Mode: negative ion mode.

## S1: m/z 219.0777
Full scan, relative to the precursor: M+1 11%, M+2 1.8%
(74.025 44) <C2H4NO2->;(86.025 3) <C3H4NO2->;(99.009 2);(113.036 11) <C4H5N2O2->;(119.050 2);(132.046 60) <C8H6NO- loss of C3H5NO2>;(133.049 1);(144.045 37) <C9H6NO- loss of C2H5NO2>;(157.077 4) <C10H9N2- loss of CH2O3>;(158.061 6) <C10H8NO- loss of CH3NO2>;(175.088 26) <C10H11N2O- loss of CO2>;(201.067 8) <C11H9N2O2- loss of H2O>;(202.051 2);(219.078 100) <precursor>
ID: Composition C11H11N2O3-; not identified further. Likely class: Indoles and derivatives. tR 2.2 min. CE 30.

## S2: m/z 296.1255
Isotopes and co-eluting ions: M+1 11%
(82.030 4);(88.040 100) <C3H6NO2->;(112.041 3);(141.104 3);(155.083 12) <C7H11N2O2->;(163.087 3);(181.099 8) <C9H13N2O2->;(185.093 8) <C8H13N2O3->;(200.122 2);(257.882 3);(296.126 24) <precursor>
ID: Ion C13H18N3O5-, likely [M-H]- of C13H19N3O5; structure open. tR 2.2 min. CE 30.
Ranked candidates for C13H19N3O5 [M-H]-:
- CC(NC(=O)C1CCCN1C(=O)C1CCC(=O)N1)C(=O)O (in silico), p=0.16
- not listed, p=0.84

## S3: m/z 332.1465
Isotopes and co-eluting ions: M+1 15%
(104.036 16) <C3H6NO3->;(113.036 8) <C4H5N2O2->;(139.088 37) <C7H11N2O->;(205.099 10) <C11H13N2O2->;(209.130 10) <C11H17N2O2->;(223.109 17) <C11H15N2O3->;(227.104 14) <C10H15N2O4->;(235.109 12) <C12H15N2O3- loss of CH7NO4>;(240.135 8) <C11H18N3O3- loss of C2H4O4>;(253.119 16) <C12H17N2O4- loss of CH5NO3>;(267.099 50) <C12H15N2O5- loss of CH7NO2>;(284.125 11) <C12H18N3O5- loss of CH4O2>;(297.109 100) <C13H17N2O6- loss of H2O + NH3>;(314.136 33) <C13H20N3O6- loss of H2O>
ID: Ion C13H22N3O7-, likely [M-H]- of C13H23N3O7; structure open. Likely class: Polypeptides. tR 2.2 min. CE 30.
Ranked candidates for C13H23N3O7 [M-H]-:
- Asp-Leu-Ser, CC(C)CC(NC(=O)C(N)CC(=O)O)C(=O)NC(CO)C(=O)O, p=0.21
- Asp-Ile-Ser, CCC(C)C(NC(=O)C(N)CC(=O)O)C(=O)NC(CO)C(=O)O, p=0.11
- not listed, p=0.68

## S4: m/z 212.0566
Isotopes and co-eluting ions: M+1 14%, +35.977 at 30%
(59.014 2);(108.046 30) <C6H6NO->;(140.897 2);(152.035 100) <C7H6NO3- loss of C2H4O2>;(169.098 5);(182.048 2);(212.058 5) <precursor>
ID: Composition C9H10NO5-; not identified further. tR 2.2 min. CE 30.

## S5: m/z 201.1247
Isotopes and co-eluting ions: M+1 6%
(100.954 7);(127.870 4);(128.948 4);(130.088 18) <C6H12NO2- loss of C3H5NO>;(139.113 4);(144.944 12);(152.848 3);(157.135 53) <C8H17N2O- loss of CO2>;(164.837 15);(172.939 4);(201.125 100) <precursor>
ID: Ion C9H17N2O3-, likely [M-H]- of C9H18N2O3; structure open. Likely class: Carboxylic acids and derivatives. tR 2.2 min. CE 30.
Ranked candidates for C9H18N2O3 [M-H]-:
- Ala-Ile, CCC(C)C(NC(=O)C(C)N)C(=O)O, p=0.13
- Ala-Leu, CC(C)CC(NC(=O)C(C)N)C(=O)O, p=0.11
- not listed, p=0.76

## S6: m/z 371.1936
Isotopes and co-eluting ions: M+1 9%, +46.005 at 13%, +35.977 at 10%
(58.006 4);(74.025 11) <C2H4NO2->;(114.056 8) <C5H8NO2->;(127.088 6) <C6H11N2O->;(155.083 13) <C7H11N2O2->;(171.078 38) <C7H11N2O3->;(172.110 6) <C7H14N3O2->;(173.094 7) <C7H13N2O3->;(186.126 4);(226.947 6);(265.168 6);(283.178 14) <C13H23N4O3- loss of C3H4O3>;(327.168 100) <C14H23N4O5- loss of C2H4O>;(371.194 10) <precursor>
ID: Ion C16H27N4O6-, likely [M-H]- of C16H28N4O6; structure open. tR 2.2 min. CE 30.
Ranked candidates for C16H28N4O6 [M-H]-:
- CC(C)C(N)C(=O)NC(C(=O)N1CCCC1C(=O)NCC(=O)O)C(C)O (in silico), p=0.19
- not listed, p=0.81

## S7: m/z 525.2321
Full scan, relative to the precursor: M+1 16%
(126.020 6) <C5H4NO3->;(127.051 18) <C5H7N2O2->;(128.035 6) <C5H6NO3->;(171.078 25) <C7H11N2O3->;(181.062 32) <C8H9N2O3->;(198.088 26) <C8H12N3O3->;(199.035 4) <C7H7N2O5->;(226.946 5);(309.120 8);(359.944 4);(424.182 4);(481.205 100) <C20H29N6O8- loss of C2H4O>;(525.232 18) <precursor>
ID: Ion C22H33N6O9-, likely [M-H]- of C22H34N6O9; structure open. Likely class: Polypeptides. tR 2.3 min. CE 30.
Ranked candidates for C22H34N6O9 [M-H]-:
- CC(NC(=O)C1CCC(=O)N1)C(=O)NC(CCC(N)=O)C(=O)N1CCCC1C(=O)NC(C(=O)O)C(C)O (in silico), p=0.14
- not listed, p=0.86

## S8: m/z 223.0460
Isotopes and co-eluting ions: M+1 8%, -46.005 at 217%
(74.025 68);(86.025 19);(89.025 14) <C3H5O3->;(99.009 47) <C4H3O3->;(129.019 100) <C5H5O4- loss of C2H6O4>;(135.902 15);(147.045 26);(148.049 28);(177.040 39) <C6H9O6- loss of CH2O2>;(179.092 27)
ID: Composition C7H11O8-; not identified further. tR 2.3 min. CE 30.

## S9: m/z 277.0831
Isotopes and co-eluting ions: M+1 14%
(70.030 22) <C3H4NO->;(96.969 5);(109.041 3);(119.050 3);(126.043 25) <C5H6N2O2-•>;(127.051 65) <C5H7N2O2->;(139.052 3);(162.056 100) <C9H8NO2->;(171.041 17) <C6H7N2O4->;(188.071 5) <C11H10NO2- loss of C2H3NO3>;(190.088 3);(233.064 4);(233.093 71) <C12H13N2O3- loss of CO2>;(277.083 86) <precursor>
ID: Ion C13H13N2O5-, likely [M-H]- of C13H14N2O5; structure open. Likely class: Carboxylic acids and derivatives. tR 2.3 min. CE 30.
Ranked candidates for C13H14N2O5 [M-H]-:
- O=C(O)CC1NC(=O)C(Cc2ccc(O)cc2)NC1=O (in silico), p=0.14
- not listed, p=0.86

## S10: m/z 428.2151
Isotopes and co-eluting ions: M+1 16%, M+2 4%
(74.025 21) <C2H4NO2->;(110.025 10) <C5H4NO2->;(129.103 14) <C6H13N2O->;(130.051 29) <C5H8NO3->;(143.083 9) <C6H11N2O2->;(169.099 16) <C8H13N2O2->;(183.078 18) <C8H11N2O3->;(186.125 20) <C8H16N3O2->;(187.073 70) <C7H11N2O4->;(187.109 12) <C8H15N2O3->;(196.146 13) <C10H18N3O->;(200.141 8) <C9H18N3O2->;(258.147 12);(428.216 100) <precursor>
ID: Ion C18H30N5O7-, likely [M-H]- of C18H31N5O7; structure open. Likely class: Polypeptides. tR 2.3 min. CE 30.

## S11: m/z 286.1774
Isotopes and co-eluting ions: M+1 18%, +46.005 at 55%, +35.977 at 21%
(74.025 100) <C2H4NO2->;(125.873 4);(129.103 20) <C6H13N2O->;(129.173 3);(195.789 3);(211.145 20) <C11H19N2O2- loss of C2H5NO2>;(242.187 75) <C12H24N3O2- loss of CO2>;(242.218 4);(243.194 4);(286.177 53) <precursor>
ID: Composition C13H24N3O4-; not identified further. tR 2.3 min. CE 30.

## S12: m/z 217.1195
(73.041 6) <C2H5N2O->;(107.897 5);(116.071 25) <C5H10NO2->;(127.870 29);(129.104 14) <C6H13N2O- loss of C3H4O3>;(129.867 8);(130.088 36) <C6H12NO2- loss of C3H5NO2>;(143.119 13) <C7H15N2O- loss of C2H2O3>;(173.093 51) <C7H13N2O3- loss of C2H4O>;(174.097 11);(178.920 9);(180.917 10);(187.109 100) <C8H15N2O3- loss of CH2O>;(217.119 42) <precursor>
ID: Ion C9H17N2O4-, likely [M-H]- of C9H18N2O4; structure open. Likely class: Carboxylic acids and derivatives. tR 2.3 min. CE 30.
Ranked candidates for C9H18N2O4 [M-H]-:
- Serylleucine, CC(C)CC(NC(=O)C(N)CO)C(=O)O, p=0.23
- Ser-Ile, CCC(C)C(NC(=O)C(N)CO)C(=O)O, p=0.06
- not listed, p=0.71

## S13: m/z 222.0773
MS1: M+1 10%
(74.025 100) <C2H4NO2->;(83.072 3);(86.025 33) <C3H4NO2->;(91.056 11) <C7H7->;(103.055 3);(132.082 12) <C9H10N- loss of C2H2O4>;(147.045 75) <C9H7O2- loss of C2H5NO2>;(149.061 14) <C9H9O2- loss of C2H3NO2>;(160.077 6) <C10H10NO- loss of CH2O3>;(164.072 4);(176.072 6) <C10H10NO2- loss of CH2O2>;(178.088 45) <C10H12NO2- loss of CO2>;(182.146 4);(222.077 76) <precursor>
ID: Composition C11H12NO4-; not identified further. Likely class: Carboxylic acids and derivatives. tR 2.3 min. CE 30.

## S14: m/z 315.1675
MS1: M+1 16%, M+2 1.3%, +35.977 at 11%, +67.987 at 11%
(73.041 33) <C2H5N2O->;(74.025 100) <C2H4NO2->;(88.040 9) <C3H6NO2->;(101.072 24) <C4H9N2O->;(127.051 15) <C5H7N2O2->;(145.062 20) <C5H9N2O3->;(166.087 21) <C9H12NO2->;(169.098 15) <C8H13N2O2->;(186.125 6) <C8H16N3O2->;(214.156 58) <C10H20N3O2->;(271.178 46) <C12H23N4O3- loss of CO2>;(277.005 7);(279.002 8);(315.168 92) <precursor>
ID: Composition C13H23N4O5-; not identified further. Likely class: Polypeptides. tR 2.4 min. CE 30.

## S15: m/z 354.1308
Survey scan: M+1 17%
(68.950 2);(102.056 18) <C4H8NO2->;(127.052 5) <C5H7N2O2->;(128.035 100) <C5H6NO3->;(146.046 21) <C5H8NO4->;(181.098 8) <C9H13N2O2->;(199.109 4) <C9H15N2O3->;(207.078 6) <C10H11N2O3->;(225.088 23) <C10H13N2O4->;(292.129 3);(310.141 9) <C14H20N3O5- loss of CO2>;(354.132 12) <precursor>
ID: Composition C15H20N3O7-; not identified further. tR 2.4 min. CE 30.

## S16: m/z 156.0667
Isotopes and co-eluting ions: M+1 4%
(41.998 2) <CNO->;(82.066 1) <C5H8N- loss of C2H2O3>;(89.024 2) <C3H5O3- loss of C4H5N>;(107.137 1);(112.040 1) <C5H6NO2- loss of C2H4O>;(114.021 1);(156.067 100) <precursor>
ID: Ion C7H10NO3-, likely [M-H]- of C7H11NO3; structure open. tR 2.4 min. CE 30.

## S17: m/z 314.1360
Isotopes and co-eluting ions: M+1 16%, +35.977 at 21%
(74.025 49) <C2H4NO2->;(104.035 41) <C3H6NO3->;(111.020 12) <C4H3N2O2->;(127.051 33) <C5H7N2O2->;(127.870 23);(209.093 60) <C10H13N2O3->;(222.125 12) <C11H16N3O2- loss of C2H4O4>;(227.105 18) <C10H15N2O4- loss of C3H5NO2>;(240.136 39) <C11H18N3O3- loss of C2H2O3>;(252.136 77) <C12H18N3O3- loss of CH2O3>;(277.006 10);(279.001 18);(284.125 100) <C12H18N3O5- loss of CH2O>;(314.136 31) <precursor>
ID: Composition C13H20N3O6-; not identified further. Likely class: Polypeptides. Possibly formed in the source. tR 2.4 min. CE 30.

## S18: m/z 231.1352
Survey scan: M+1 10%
(73.041 7) <C2H5N2O->;(82.945 3);(129.937 4);(130.087 43) <C6H12NO2->;(143.119 23) <C7H15N2O- loss of C3H4O3>;(157.932 4);(159.893 3);(175.942 4);(186.934 4);(186.969 5);(187.109 100) <C8H15N2O3- loss of C2H4O>;(231.134 16) <precursor>
ID: Composition C10H19N2O4-; not identified further. Likely class: Carboxylic acids and derivatives. tR 2.4 min. CE 30.

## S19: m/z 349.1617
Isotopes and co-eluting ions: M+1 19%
(127.870 4);(130.087 10) <C6H12NO2->;(143.119 4);(187.109 100) <C8H15N2O3->;(226.945 5);(229.120 4);(259.130 53) <C11H19N2O5- loss of C3H6O3>;(271.132 2)
ID: Composition C14H25N2O8-; not identified further. Likely class: Carboxylic acids and derivatives. tR 2.4 min. CE 30.

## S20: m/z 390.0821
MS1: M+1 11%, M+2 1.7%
(125.001 6) <C2H6O4P->;(133.016 3);(150.042 100) <C5H4N5O->;(239.033 14) <C7H12O7P->;(390.082 7) <precursor>
ID: Ion C12H17N5O8P-, likely [M-H]- of C12H18N5O8P; structure open. Likely class: Purine nucleotides. tR 2.4 min. CE 30.
Ranked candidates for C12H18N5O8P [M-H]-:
- CCOP(=O)(O)OC1C(CO)OC(n2cnc3c(=O)[nH]c(N)nc32)C1O, p=0.15
- not listed, p=0.85

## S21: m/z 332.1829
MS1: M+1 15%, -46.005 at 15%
(74.025 46) <C2H4NO2->;(117.068 7) <C4H9N2O2->;(118.051 8) <C4H8NO3->;(143.119 8) <C7H15N2O->;(169.099 13) <C8H13N2O2->;(187.108 9) <C8H15N2O3->;(200.141 46) <C9H18N3O2->;(213.010 20);(213.125 14) <C10H17N2O3->;(242.038 14);(244.130 100) <C10H18N3O4- loss of C4H8O2>;(288.156 65) <C12H22N3O5- loss of C2H4O>;(297.107 7);(332.182 7) <precursor>
ID: Composition C14H26N3O6-; not identified further. Likely class: Polypeptides. tR 2.4 min. CE 30.

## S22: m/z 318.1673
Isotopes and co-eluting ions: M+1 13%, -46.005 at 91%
(74.025 58) <C2H4NO2->;(103.051 11) <C3H7N2O2->;(118.051 5) <C4H8NO3->;(162.839 9);(169.099 8) <C8H13N2O2->;(199.109 27) <C9H15N2O3->;(200.141 47) <C9H18N3O2->;(217.120 7) <C9H17N2O4->;(226.156 5) <C11H20N3O2- loss of C2H4O4>;(244.131 43) <C10H18N3O4- loss of C3H6O2>;(256.131 8) <C11H18N3O4- loss of C2H6O2>;(274.141 100) <C11H20N3O5- loss of C2H4O>;(291.006 6);(318.168 10) <precursor>
ID: Composition C13H24N3O6-; not identified further. tR 2.4 min. CE 30.

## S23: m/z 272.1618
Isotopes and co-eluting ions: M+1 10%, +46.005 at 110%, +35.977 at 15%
(88.040 100) <C3H6NO2->;(155.119 2);(157.135 4);(183.114 24) <C9H15N2O2- loss of C3H7NO2>;(228.172 15) <C11H22N3O2- loss of CO2>;(272.161 35) <precursor>
ID: Composition C12H22N3O4-; not identified further. Possibly formed in the source. tR 2.4 min. CE 30.

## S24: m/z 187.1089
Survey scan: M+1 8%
(73.041 22) <C2H5N2O->;(114.092 2);(125.097 3);(130.087 55) <C6H12NO2- loss of C2H3NO>;(141.868 6);(143.119 74) <C7H15N2O- loss of CO2>;(187.109 100) <precursor>
ID: Composition C8H15N2O3-; not identified further. Likely class: Carboxylic acids and derivatives. Possibly formed in the source. tR 2.4 min. CE 30.

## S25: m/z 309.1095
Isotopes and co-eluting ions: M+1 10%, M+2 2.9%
(109.040 2) <C5H5N2O->;(119.051 2) <C8H7O->;(127.051 23) <C5H7N2O2->;(128.035 100) <C5H6NO3- (*C(=O)CCC(N)C(=O)O)>;(141.067 4) <C6H9N2O2->;(146.939 2);(163.040 5) <C9H7O3- (*C(Cc1ccc(O)cc1)C(=O)O)>;(167.047 19) <C7H7N2O3->;(174.879 3);(180.067 69) <C9H10NO3- (*NC(Cc1ccc(O)cc1)C(=O)O)>;(218.868 4);(220.007 6);(247.108 10) <C13H15N2O3- loss of CH2O3>;(291.099 13) <C14H15N2O5- loss of H2O>
ID: [M-H]- of Glutamyltyrosine (C14H18N2O6); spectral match. NC(CCC(=O)NC(Cc1ccc(O)cc1)C(=O)O)C(=O)O. Belongs to Organic acids and derivatives / Carboxylic acids and derivatives. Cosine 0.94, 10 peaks. tR 2.4 min. CE 30.

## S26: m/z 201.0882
(74.025 31) <C2H4NO2->;(100.954 8);(126.057 8) <C6H8NO2- loss of C2H5NO2>;(126.934 6);(128.948 7);(129.103 100) <C6H13N2O- loss of C2O3>;(144.944 12);(157.098 10) <C7H13N2O2- loss of CO2>;(164.836 12);(166.832 4);(172.939 6);(201.089 28) <precursor>
ID: Ion C8H13N2O4-, likely [M-H]- of C8H14N2O4; structure open. Likely class: Carboxylic acids and derivatives. tR 2.4 min. CE 30.
Ranked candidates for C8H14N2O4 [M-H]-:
- 2-[[(2S)-2-formamido-3-methylbutanoyl]amino]acetic acid, CC(C)C(NC=O)C(=O)NCC(=O)O, p=0.36
- not listed, p=0.64

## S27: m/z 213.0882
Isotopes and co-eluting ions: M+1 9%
(97.040 5) <C4H5N2O->;(114.056 2);(124.078 3);(125.873 28);(126.044 9);(126.093 2);(151.088 4) <C8H11N2O- loss of CH2O3>;(169.098 100) <C8H13N2O2- loss of CO2>;(170.102 2);(213.088 43) <precursor>
ID: Composition C9H13N2O4-; not identified further. tR 2.5 min. CE 30.

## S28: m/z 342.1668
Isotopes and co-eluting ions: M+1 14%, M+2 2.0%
(88.040 7) <C3H6NO2->;(114.056 94) <C5H8NO2->;(116.072 20) <C5H10NO2->;(128.035 72) <C5H6NO3->;(155.083 4) <C7H11N2O2->;(165.104 3);(183.114 17) <C9H15N2O2->;(185.093 20) <C8H13N2O3->;(186.097 12);(225.089 3);(226.156 5) <C11H20N3O2->;(227.074 3);(227.104 100) <C10H15N2O4->;(298.179 4)
ID: Composition C15H24N3O6-; not identified further. Likely class: Carboxylic acids and derivatives. tR 2.5 min. CE 30.

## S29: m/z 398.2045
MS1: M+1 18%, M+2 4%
(74.025 38) <C2H4NO2->;(115.088 6) <C5H11N2O->;(127.051 6) <C5H7N2O2->;(145.062 5) <C5H9N2O3->;(155.083 12) <C7H11N2O2->;(172.109 16) <C7H14N3O2->;(173.093 5) <C7H13N2O3->;(185.093 7) <C8H13N2O3->;(186.125 5) <C8H16N3O2->;(198.125 34) <C9H16N3O2->;(242.115 28) <C10H16N3O4->;(323.172 13) <C15H23N4O4- loss of C2H5NO2>;(354.215 6) <C16H28N5O4- loss of CO2>;(398.205 100) <precursor>
ID: Ion C17H28N5O6-, likely [M-H]- of C17H29N5O6; structure open. Likely class: Polypeptides. tR 2.5 min. CE 30.
Ranked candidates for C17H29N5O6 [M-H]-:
- CC(NC(=O)C1CCCN1C(=O)CNC(=O)C(N)C(C)C)C(=O)NCC(=O)O (in silico), p=0.17
- not listed, p=0.83

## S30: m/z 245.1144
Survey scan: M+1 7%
(109.017 3);(113.036 13) <C4H5N2O2->;(116.072 3);(129.103 4);(130.087 100) <C6H12NO2->;(131.091 4);(140.072 8) <C7H10NO2->;(140.108 6) <C8H14NO->;(156.104 6);(166.088 4);(173.093 5) <C7H13N2O3- loss of C3H4O2>;(183.113 24) <C9H15N2O2- loss of CH2O3>;(210.078 7) <C10H12NO4- loss of H2O + NH3>;(227.104 17) <C10H15N2O4- loss of H2O>
ID: Ion C10H17N2O5-, likely [M-H]- of C10H18N2O5; structure open. Likely class: Carboxylic acids and derivatives. tR 2.5 min. CE 30.
Ranked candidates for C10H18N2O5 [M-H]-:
- aspartylleucine, CC(C)CC(NC(=O)C(N)CC(=O)O)C(=O)O, p=0.16
- Asp-Ile, CCC(C)C(NC(=O)C(N)CC(=O)O)C(=O)O, p=0.14
- not listed, p=0.70

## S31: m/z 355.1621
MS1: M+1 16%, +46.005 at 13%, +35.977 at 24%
(106.860 4);(126.056 7) <C6H8NO2->;(127.051 43) <C5H7N2O2->;(128.035 9) <C5H6NO3->;(145.062 100) <C5H9N2O3->;(154.958 3);(185.093 11) <C8H13N2O3->;(209.093 58) <C10H13N2O3->;(210.125 9) <C10H16N3O2->;(223.783 4);(293.163 9);(311.173 37) <C14H23N4O4- loss of CO2>;(337.150 6);(355.160 43) <precursor>
ID: Composition C15H23N4O6-; not identified further. tR 2.5 min. CE 30.

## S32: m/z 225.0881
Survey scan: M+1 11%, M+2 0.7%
(59.014 4);(67.019 3);(71.014 7) <C3H3O2->;(82.030 17) <C4H4NO->;(112.040 6) <C5H6NO2->;(113.072 5) <C5H9N2O->;(123.056 2);(152.059 4);(153.067 15) <C7H9N2O2- loss of C3H4O2>;(163.087 2);(165.067 17) <C8H9N2O2- loss of C2H4O2>;(181.098 100) <C9H13N2O2- loss of CO2>;(207.078 5) <C10H11N2O3- loss of H2O>;(225.088 87) <precursor>
ID: Composition C10H13N2O4-; not identified further. Likely class: Carboxylic acids and derivatives. tR 2.5 min. CE 30.

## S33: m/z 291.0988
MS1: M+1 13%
(71.014 6) <C3H3O2->;(113.036 10) <C4H5N2O2->;(119.050 14) <C8H7O->;(125.036 16) <C5H5N2O2->;(127.051 3) <C5H7N2O2->;(141.067 16) <C6H9N2O2->;(167.046 11) <C7H7N2O3->;(185.057 54) <C7H9N2O4->;(197.057 6) <C8H9N2O4- loss of C6H6O>;(204.102 4);(219.077 15) <C11H11N2O3- loss of C3H4O2>;(231.078 8) <C12H11N2O3- loss of C2H4O2>;(247.109 19) <C13H15N2O3- loss of CO2>;(291.099 100) <precursor>
ID: Composition C14H15N2O5-; not identified further. Likely class: Carboxylic acids and derivatives. tR 2.5 min. CE 30.

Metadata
Organism or sample type: Lacticaseibacillus casei
Instrument: Thermo Orbitrap Exploris 120
Method: negative ion mode, reversed phase
Treatment: hydrogen peroxide oxidative stress
Genotype: wild type
Time: 2 hours
Medium: MRS
Dose: 1.5 mM
Material: bacterial cells
Project: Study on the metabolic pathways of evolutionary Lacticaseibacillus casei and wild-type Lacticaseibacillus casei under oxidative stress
